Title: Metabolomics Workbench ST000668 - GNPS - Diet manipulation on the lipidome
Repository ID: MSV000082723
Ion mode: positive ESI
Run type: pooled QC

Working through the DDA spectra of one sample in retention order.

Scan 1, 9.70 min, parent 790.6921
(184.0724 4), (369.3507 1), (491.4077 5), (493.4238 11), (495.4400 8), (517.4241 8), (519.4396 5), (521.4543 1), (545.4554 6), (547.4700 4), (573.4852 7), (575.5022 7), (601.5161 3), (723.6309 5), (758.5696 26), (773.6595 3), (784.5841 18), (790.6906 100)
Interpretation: triacylglycerol; TG 46:3; C49H88O6; [M+NH4]+.
Peaks: 369.3507 C27H45+; 491.4077 C31H55O4+; 493.4238 C31H57O4+; 495.4400 C31H59O4+; 517.4241 C33H57O4+; 519.4396 C33H59O4+; 521.4543 C33H61O4+; 545.4554 C35H61O4+; 547.4700 C35H63O4+; 573.4852 C37H65O4+; 575.5022 C37H67O4+; 601.5161 C39H69O4+ (C10H23NO2 lost); 723.6309 C48H83O4+ (CH9NO2 lost); 773.6595 C49H89O6+ (NH3 lost); 790.6906 precursor

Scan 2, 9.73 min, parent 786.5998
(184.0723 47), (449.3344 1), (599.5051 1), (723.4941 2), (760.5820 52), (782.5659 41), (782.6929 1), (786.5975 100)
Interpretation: Level 3: PC 36:2 | C44H84NO8P | [M+H]+.
Peaks: 184.0723 C5H15NO4P+; 760.5820 C42H83NO8P+ (C2H2 lost); 786.5975 precursor

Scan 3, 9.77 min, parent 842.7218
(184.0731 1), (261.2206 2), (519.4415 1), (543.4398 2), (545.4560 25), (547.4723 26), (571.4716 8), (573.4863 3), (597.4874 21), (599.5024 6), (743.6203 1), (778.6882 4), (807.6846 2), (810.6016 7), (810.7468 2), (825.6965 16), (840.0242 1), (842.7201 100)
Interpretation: Lipid: TG 50:5 (C53H92O6, [M+NH4]+).
Peaks: 261.2206 C18H29O+; 543.4398 C35H59O4+; 545.4560 C35H61O4+; 547.4723 C35H63O4+; 571.4716 C37H63O4+; 573.4863 C37H65O4+; 597.4874 C39H65O4+; 599.5024 C39H67O4+; 778.6882 C48H92NO6+ (C5H4 lost); 807.6846 C53H91O5+ (H2O + NH3 lost); 825.6965 C53H93O6+ (NH3 lost); 842.7201 precursor

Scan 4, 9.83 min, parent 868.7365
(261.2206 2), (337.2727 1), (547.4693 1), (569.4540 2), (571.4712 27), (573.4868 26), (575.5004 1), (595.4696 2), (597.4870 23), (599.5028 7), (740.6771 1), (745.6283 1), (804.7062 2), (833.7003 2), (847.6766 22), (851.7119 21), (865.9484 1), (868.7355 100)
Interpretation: [M+NH4]+ of TG 52:6, C55H94O6 (rule-based lipid annotation).
Peaks: 261.2206 C18H29O+; 569.4540 C37H61O4+; 571.4712 C37H63O4+; 573.4868 C37H65O4+; 575.5004 C37H67O4+; 595.4696 C39H63O4+; 597.4870 C39H65O4+; 599.5028 C39H67O4+; 804.7062 C50H94NO6+ (C5H4 lost); 833.7003 C55H93O5+ (H2O + NH3 lost); 851.7119 C55H95O6+ (NH3 lost); 868.7355 precursor

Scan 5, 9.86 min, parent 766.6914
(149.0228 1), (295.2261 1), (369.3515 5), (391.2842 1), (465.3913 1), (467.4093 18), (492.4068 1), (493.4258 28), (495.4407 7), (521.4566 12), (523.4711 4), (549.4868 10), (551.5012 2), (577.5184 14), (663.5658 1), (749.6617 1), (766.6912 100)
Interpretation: [M+NH4]+ of TG 44:1, C47H88O6 (rule-based lipid annotation).
Peaks: 369.3515 C27H45+; 391.2842 C24H39O4+; 467.4093 C29H55O4+; 493.4258 C31H57O4+; 495.4407 C31H59O4+; 521.4566 C33H61O4+; 523.4711 C33H63O4+; 549.4868 C35H65O4+; 551.5012 C35H67O4+; 577.5184 C37H69O4+ (C10H23NO2 lost); 766.6912 precursor

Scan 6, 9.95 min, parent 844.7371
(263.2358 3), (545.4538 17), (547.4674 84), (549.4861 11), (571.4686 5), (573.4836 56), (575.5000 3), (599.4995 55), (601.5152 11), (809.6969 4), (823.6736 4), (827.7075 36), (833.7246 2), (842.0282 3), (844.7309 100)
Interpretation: Level 3: TG 50:4 | C53H94O6 | [M+NH4]+.
Peaks: 263.2358 C18H31O+; 545.4538 C35H61O4+; 549.4861 C35H65O4+; 571.4686 C37H63O4+; 573.4836 C37H65O4+; 599.4995 C39H67O4+; 601.5152 C39H69O4+; 809.6969 C53H93O5+ (H2O + NH3 lost); 827.7075 C53H95O6+ (NH3 lost); 844.7309 precursor

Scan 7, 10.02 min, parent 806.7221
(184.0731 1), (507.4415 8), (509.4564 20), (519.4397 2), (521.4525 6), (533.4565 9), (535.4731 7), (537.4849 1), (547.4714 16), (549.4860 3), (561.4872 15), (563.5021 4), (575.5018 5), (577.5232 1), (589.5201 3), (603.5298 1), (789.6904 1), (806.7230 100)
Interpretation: [M+NH4]+ of TG 47:2, C50H92O6 (rule-based lipid annotation).
Peaks: 507.4415 C32H59O4+; 509.4564 C32H61O4+; 519.4397 C33H59O4+; 521.4525 C33H61O4+; 533.4565 C34H61O4+; 535.4731 C34H63O4+; 537.4849 C34H65O4+; 547.4714 C35H63O4+; 549.4860 C35H65O4+; 561.4872 C36H65O4+; 563.5021 C36H67O4+; 575.5018 C37H67O4+; 589.5201 C38H69O4+; 603.5298 C39H71O4+; 789.6904 C50H93O6+ (NH3 lost); 806.7230 precursor

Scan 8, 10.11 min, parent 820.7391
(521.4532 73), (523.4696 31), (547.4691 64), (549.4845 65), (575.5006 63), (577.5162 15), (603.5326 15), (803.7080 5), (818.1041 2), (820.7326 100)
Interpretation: triacylglycerol; TG 48:2; C51H94O6; [M+NH4]+.
Peaks: 521.4532 C33H61O4+; 523.4696 C33H63O4+; 547.4691 C35H63O4+; 549.4845 C35H65O4+; 575.5006 C37H67O4+; 577.5162 C37H69O4+; 603.5326 C39H71O4+; 803.7080 C51H95O6+ (NH3 lost); 820.7326 precursor

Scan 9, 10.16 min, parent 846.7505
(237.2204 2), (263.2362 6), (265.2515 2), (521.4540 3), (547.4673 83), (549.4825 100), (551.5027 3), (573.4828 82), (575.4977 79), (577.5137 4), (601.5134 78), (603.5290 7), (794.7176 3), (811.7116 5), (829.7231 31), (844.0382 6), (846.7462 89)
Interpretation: triacylglycerol; TG 50:3; C53H96O6; [M+NH4]+.
Peaks: 263.2362 C18H31O+; 811.7116 C53H95O5+ (H2O + NH3 lost); 829.7231 C53H97O6+ (NH3 lost); 846.7462 precursor

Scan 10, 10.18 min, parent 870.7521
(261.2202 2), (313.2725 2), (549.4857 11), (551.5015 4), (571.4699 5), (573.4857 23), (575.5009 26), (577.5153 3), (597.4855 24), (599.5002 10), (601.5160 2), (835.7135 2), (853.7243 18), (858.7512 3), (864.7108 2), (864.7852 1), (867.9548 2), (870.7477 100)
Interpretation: Level 3: TG 52:5 | C55H96O6 | [M+NH4]+.
Peaks: 261.2202 C18H29O+; 313.2725 C19H37O3+; 549.4857 C35H65O4+; 551.5015 C35H67O4+; 571.4699 C37H63O4+; 573.4857 C37H65O4+; 575.5009 C37H67O4+; 577.5153 C37H69O4+; 597.4855 C39H65O4+; 599.5002 C39H67O4+; 601.5160 C39H69O4+; 835.7135 C55H95O5+ (H2O + NH3 lost); 853.7243 C55H97O6+ (NH3 lost); 870.7477 precursor

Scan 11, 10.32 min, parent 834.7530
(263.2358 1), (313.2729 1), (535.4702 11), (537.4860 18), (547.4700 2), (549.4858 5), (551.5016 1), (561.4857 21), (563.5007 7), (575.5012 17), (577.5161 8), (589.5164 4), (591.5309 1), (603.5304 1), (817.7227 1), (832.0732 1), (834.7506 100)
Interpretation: triacylglycerol; TG 49:2; C52H96O6; [M+NH4]+. Sum composition; the individual chains are not resolved.
Peaks: 535.4702 C34H63O4+; 537.4860 C34H65O4+; 547.4700 C35H63O4+; 549.4858 C35H65O4+; 561.4857 C36H65O4+; 563.5007 C36H67O4+; 575.5012 C37H67O4+; 577.5161 C37H69O4+; 589.5164 C38H69O4+; 817.7227 C52H97O6+ (NH3 lost); 834.7506 precursor

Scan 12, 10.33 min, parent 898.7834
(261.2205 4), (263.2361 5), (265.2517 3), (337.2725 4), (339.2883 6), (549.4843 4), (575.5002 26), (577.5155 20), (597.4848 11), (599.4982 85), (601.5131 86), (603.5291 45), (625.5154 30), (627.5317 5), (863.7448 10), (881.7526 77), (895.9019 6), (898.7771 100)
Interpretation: triacylglycerol; TG 54:5; C57H100O6; [M+NH4]+.
Peaks: 261.2205 C18H29O+; 263.2361 C18H31O+; 337.2725 C21H37O3+; 339.2883 C21H39O3+; 549.4843 C35H65O4+; 575.5002 C37H67O4+; 577.5155 C37H69O4+; 597.4848 C39H65O4+; 625.5154 C41H69O4+; 627.5317 C41H71O4+; 863.7448 C57H99O5+ (H2O + NH3 lost); 881.7526 C57H101O6+ (NH3 lost); 898.7771 precursor

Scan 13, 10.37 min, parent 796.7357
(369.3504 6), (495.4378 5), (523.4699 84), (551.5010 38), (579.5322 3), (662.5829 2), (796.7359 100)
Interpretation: Level 3: TG 46:0 | C49H94O6 | [M+NH4]+.
Peaks: 369.3504 C27H45+; 495.4378 C31H59O4+; 523.4699 C33H63O4+; 551.5010 C35H67O4+; 796.7359 precursor

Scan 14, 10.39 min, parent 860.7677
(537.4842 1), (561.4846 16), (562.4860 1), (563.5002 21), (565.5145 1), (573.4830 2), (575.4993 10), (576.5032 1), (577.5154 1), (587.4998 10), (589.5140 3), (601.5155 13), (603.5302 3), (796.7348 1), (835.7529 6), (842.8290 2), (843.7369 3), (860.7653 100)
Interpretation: [M+NH4]+ of TG 51:3, C54H98O6 (rule-based lipid annotation).
Peaks: 537.4842 C34H65O4+; 561.4846 C36H65O4+; 563.5002 C36H67O4+; 565.5145 C36H69O4+; 573.4830 C37H65O4+; 575.4993 C37H67O4+; 577.5154 C37H69O4+; 587.4998 C38H67O4+; 601.5155 C39H69O4+; 603.5302 C39H71O4+; 796.7348 C49H98NO6+ (C5H4 lost); 843.7369 C54H99O6+ (NH3 lost); 860.7653 precursor

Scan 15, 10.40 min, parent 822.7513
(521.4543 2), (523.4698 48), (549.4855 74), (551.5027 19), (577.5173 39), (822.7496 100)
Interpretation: Lipid: TG 48:1 (C51H96O6, [M+NH4]+).
Peaks: 523.4698 C33H63O4+; 549.4855 C35H65O4+; 551.5027 C35H67O4+; 577.5173 C37H69O4+; 822.7496 precursor

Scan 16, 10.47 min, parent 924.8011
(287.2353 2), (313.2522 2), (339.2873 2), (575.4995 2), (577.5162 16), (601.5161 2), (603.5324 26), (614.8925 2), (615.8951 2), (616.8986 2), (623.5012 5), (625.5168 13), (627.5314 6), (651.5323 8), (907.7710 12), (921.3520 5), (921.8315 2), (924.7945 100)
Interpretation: [M+NH4]+ of TG 56:6, C59H102O6 (rule-based lipid annotation).
Peaks: 287.2353 C20H31O+; 313.2522 C22H33O+; 339.2873 C21H39O3+; 575.4995 C37H67O4+; 577.5162 C37H69O4+; 601.5161 C39H69O4+; 603.5324 C39H71O4+; 623.5012 C41H67O4+; 625.5168 C41H69O4+; 627.5314 C41H71O4+; 651.5323 C43H71O4+; 907.7710 C59H103O6+ (NH3 lost); 924.7945 precursor

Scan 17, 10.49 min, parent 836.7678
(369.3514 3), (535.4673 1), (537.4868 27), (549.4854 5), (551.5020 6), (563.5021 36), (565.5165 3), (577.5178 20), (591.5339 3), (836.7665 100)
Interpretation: Lipid: TG 49:1 (C52H98O6, [M+NH4]+).
Peaks: 369.3514 C27H45+; 537.4868 C34H65O4+; 549.4854 C35H65O4+; 551.5020 C35H67O4+; 563.5021 C36H67O4+; 565.5165 C36H69O4+; 577.5178 C37H69O4+; 591.5339 C38H71O4+; 836.7665 precursor

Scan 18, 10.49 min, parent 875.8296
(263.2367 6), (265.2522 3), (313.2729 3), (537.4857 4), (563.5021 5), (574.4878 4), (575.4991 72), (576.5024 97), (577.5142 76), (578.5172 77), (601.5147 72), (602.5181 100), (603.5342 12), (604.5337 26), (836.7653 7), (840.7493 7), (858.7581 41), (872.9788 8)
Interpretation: Unassigned.

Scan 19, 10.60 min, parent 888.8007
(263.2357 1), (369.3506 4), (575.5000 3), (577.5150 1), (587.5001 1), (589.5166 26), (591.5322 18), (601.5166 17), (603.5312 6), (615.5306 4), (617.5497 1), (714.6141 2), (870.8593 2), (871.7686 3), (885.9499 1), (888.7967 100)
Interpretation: Level 3: TG 53:3 | C56H102O6 | [M+NH4]+.
Peaks: 369.3506 C27H45+; 575.5000 C37H67O4+; 577.5150 C37H69O4+; 587.5001 C38H67O4+; 589.5166 C38H69O4+; 591.5322 C38H71O4+; 601.5166 C39H69O4+; 603.5312 C39H71O4+; 615.5306 C40H71O4+; 871.7686 C56H103O6+ (NH3 lost); 888.7967 precursor

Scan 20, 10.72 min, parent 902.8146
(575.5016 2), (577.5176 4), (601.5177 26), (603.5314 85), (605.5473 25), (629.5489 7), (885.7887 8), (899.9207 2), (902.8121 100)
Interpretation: Lipid: TG 54:3 (C57H104O6, [M+NH4]+).
Peaks: 577.5176 C37H69O4+; 601.5177 C39H69O4+; 603.5314 C39H71O4+; 605.5473 C39H73O4+; 629.5489 C41H73O4+; 885.7887 C57H105O6+ (NH3 lost); 902.8121 precursor

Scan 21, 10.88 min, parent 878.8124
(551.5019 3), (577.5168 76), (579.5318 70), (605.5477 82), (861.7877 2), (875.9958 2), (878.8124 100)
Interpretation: Level 3: TG 52:1 | C55H104O6 | [M+NH4]+.
Peaks: 577.5168 C37H69O4+; 579.5318 C37H71O4+; 605.5477 C39H73O4+; 878.8124 precursor

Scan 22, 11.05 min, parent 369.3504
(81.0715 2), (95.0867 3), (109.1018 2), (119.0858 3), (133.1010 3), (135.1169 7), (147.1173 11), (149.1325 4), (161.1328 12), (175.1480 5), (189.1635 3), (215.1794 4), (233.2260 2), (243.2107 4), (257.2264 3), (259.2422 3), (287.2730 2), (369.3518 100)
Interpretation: Composition C27H45+; not identified further. Class: Steroids and steroid derivatives.
Peaks: 109.1018 C8H13+; 119.0858 C9H11+; 133.1010 C10H13+; 135.1169 C10H15+; 147.1173 C11H15+; 149.1325 C11H17+; 161.1328 C12H17+; 175.1480 C13H19+ (C14H26 lost); 189.1635 C14H21+ (C13H24 lost); 215.1794 C16H23+ (C11H22 lost); 233.2260 C17H29+ (C10H16 lost); 243.2107 C18H27+ (C9H18 lost); 257.2264 C19H29+ (C8H16 lost); 259.2422 C19H31+ (C8H14 lost); 287.2730 C21H35+ (C6H10 lost); 369.3518 precursor

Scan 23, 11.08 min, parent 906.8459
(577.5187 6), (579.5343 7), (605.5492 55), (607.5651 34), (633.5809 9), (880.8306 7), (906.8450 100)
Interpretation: [M+NH4]+ of TG 54:1, C57H108O6 (rule-based lipid annotation).
Peaks: 577.5187 C37H69O4+; 579.5343 C37H71O4+; 605.5492 C39H73O4+; 607.5651 C39H75O4+; 633.5809 C41H77O4+; 880.8306 C55H110NO6+ (C2H2 lost); 906.8450 precursor

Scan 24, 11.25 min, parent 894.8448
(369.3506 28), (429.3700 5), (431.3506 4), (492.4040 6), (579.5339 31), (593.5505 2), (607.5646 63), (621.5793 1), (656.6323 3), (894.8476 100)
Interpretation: [M+NH4]+ of TG 53:0, C56H108O6 (rule-based lipid annotation).
Peaks: 369.3506 C27H45+; 429.3700 C29H49O2+; 431.3506 C28H47O3+; 579.5339 C37H71O4+; 607.5646 C39H75O4+; 894.8476 precursor

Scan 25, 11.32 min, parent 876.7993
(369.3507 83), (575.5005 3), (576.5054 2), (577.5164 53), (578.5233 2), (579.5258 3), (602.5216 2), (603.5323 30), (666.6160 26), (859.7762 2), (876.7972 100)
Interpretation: triacylglycerol; TG 52:2; C55H102O6; [M+NH4]+.
Peaks: 369.3507 C27H45+; 577.5164 C37H69O4+; 603.5323 C39H71O4+; 876.7972 precursor
